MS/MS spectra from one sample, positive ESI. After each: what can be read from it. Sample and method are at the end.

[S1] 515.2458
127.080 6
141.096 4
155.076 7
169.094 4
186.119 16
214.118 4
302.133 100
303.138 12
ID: C21H35N6O9+; most likely C21H34N6O9 as [M+H]+. No structure assigned. tR 40 s.
Peak assignments: 214.118 C9H16N3O3+ | 302.133 C12H20N3O6+
Candidates for C21H34N6O9 [M+H]+, with the chance of each: 21% CC(C)C(NC(=O)C(N)CC(N)=O)C(=O)N1CCCC1C(=O)NCC(=O)NC(CCC(=O)O)C(=O)O (in silico) | 79% not listed

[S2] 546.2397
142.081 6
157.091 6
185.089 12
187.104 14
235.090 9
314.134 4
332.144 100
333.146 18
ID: C22H36N5O11+; most likely C22H35N5O11 as [M+H]+. No structure assigned. tR 41 s.
Peak assignments: 185.089 C6H11N5O2+• | 314.134 C13H20N3O6+ | 332.144 C13H22N3O7+

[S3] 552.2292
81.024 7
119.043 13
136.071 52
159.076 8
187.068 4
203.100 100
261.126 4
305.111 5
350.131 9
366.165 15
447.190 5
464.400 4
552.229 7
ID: C24H34N5O10+; most likely C24H33N5O10 as [M+H]+. No structure assigned. Likely class: Polypeptides. tR 62 s.
Peak assignments: 136.071 C3H10N3O3+ | 159.076 C6H11N2O3+ | 261.126 C19H17O+ | 366.165 C17H24N3O6+ | 552.229 precursor
Candidates for C24H33N5O10 [M+H]+, with the chance of each: 54% CC(NC(=O)C(N)CC(=O)O)C(=O)NC(Cc1ccc(O)cc1)C(=O)N1CCCC1C(=O)NC(CO)C(=O)O | 46% not listed

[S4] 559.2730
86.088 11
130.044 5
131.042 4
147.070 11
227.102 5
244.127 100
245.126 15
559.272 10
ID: The ion is C23H39N6O10+. tR 88 s.

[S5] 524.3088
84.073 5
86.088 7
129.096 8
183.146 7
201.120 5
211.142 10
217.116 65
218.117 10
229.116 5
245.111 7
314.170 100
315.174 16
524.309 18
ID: C25H42N5O7+; most likely C25H41N5O7 as [M+H]+. No structure assigned. tR 138 s.
Peak assignments: 314.170 C14H24N3O5+ | 524.309 precursor
Candidates for C25H41N5O7 [M+H]+, with the chance of each: 16% CCC(C)C(NC(=O)C1CCCN1)C(=O)N1CCCC1C(=O)N1CCCC1C(=O)NC(C(=O)O)C(C)O (in silico) | 8% CC(C)CC(NC(=O)C1CCCN1)C(=O)N1CCCC1C(=O)N1CCCC1C(=O)NC(C(=O)O)C(C)O (in silico) | 76% not listed

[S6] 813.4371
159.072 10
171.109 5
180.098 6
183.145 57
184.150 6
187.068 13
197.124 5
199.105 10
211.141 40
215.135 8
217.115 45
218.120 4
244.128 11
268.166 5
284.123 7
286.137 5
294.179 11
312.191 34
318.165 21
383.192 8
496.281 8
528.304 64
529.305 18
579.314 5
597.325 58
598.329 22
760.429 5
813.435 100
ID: C36H61N8O13+; most likely C36H60N8O13 as [M+H]+. No structure assigned. tR 147 s.
Peak assignments: 244.128 C10H18N3O4+ | 268.166 C13H22N3O3+ | 294.179 C15H24N3O3+ | 813.435 precursor

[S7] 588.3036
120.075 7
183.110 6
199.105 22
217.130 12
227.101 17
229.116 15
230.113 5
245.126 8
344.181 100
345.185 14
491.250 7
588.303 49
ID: C29H42N5O8+; most likely C29H41N5O8 as [M+H]+. No structure assigned. Likely class: Polypeptides. tR 155 s.
Peak assignments: 199.105 C4H15N4O5+ | 217.130 C8H17N4O3+ | 230.113 C9H16N3O4+ | 344.181 C15H26N3O6+ | 491.250 C24H35N4O7+ | 588.303 precursor
Candidates for C29H41N5O8 [M+H]+, with the chance of each: 18% CC(C)C(NC(=O)C(CCC(=O)O)NC(=O)C1CCCN1C(=O)C(Cc1ccccc1)NC(=O)C1CCCN1)C(=O)O (in silico) | 3% CC(C)C(NC(=O)C(CCC(=O)O)NC(=O)C1CCCN1C(=O)C1CCCN1C(=O)C(N)Cc1ccccc1)C(=O)O (in silico) | 79% not listed

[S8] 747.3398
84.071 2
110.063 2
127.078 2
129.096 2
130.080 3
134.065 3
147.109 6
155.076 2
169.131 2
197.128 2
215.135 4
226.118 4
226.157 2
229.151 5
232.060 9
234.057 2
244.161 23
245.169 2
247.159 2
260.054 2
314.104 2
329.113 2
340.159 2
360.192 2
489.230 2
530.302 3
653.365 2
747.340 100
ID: Formula only (level 4): C39H45F3N8O2S, [M+H]+. tR 161 s.
Peak assignments: 226.118 C8H18F2N3S+ | 747.340 precursor

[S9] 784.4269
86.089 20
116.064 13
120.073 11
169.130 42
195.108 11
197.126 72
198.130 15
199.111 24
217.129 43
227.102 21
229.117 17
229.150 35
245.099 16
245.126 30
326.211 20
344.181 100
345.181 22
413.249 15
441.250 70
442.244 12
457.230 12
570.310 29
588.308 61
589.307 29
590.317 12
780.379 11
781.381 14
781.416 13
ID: C39H58N7O10+; most likely C39H57N7O10 as [M+H]+. No structure assigned. Likely class: Carboxylic acids and derivatives. tR 165 s.
Peak assignments: 195.108 C5H15N4O4+ | 197.126 C8H15N5O+• | 199.111 C14H15O+ | 217.129 C8H17N4O3+ | 229.117 C10H17N2O4+ | 570.310 C26H44N5O9+
Candidates for C39H57N7O10 [M+H]+, with the chance of each: 7% CC(C)C(NC(=O)C(CCC(=O)O)NC(=O)C1CCCN1C(=O)C(Cc1ccccc1)NC(=O)C1CCCN1C(=O)C(NC(=O)C1CCCN1)C(C)C)C(=O)O (in silico) | 4% CC(C)C(N)C(=O)N1CCCC1C(=O)N1CCCC1C(=O)NC(Cc1ccccc1)C(=O)N1CCCC1C(=O)NC(CCC(=O)O)C(=O)NC(C(=O)O)C(C)C (in silico) | 89% not listed

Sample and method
Organism listed for the study: Homo sapiens
Mass spectrometer: maXis
Sample metadata: extract: SPE, 100% methanol elution; method: C18 reverse phase, positive ESI, maXis Impact HD; strain: Escherichia coli MS 145-7; medium: tryptic soy broth; setting: aerobic; material: culture supernatant
Data set: HMP cultures full set
Repository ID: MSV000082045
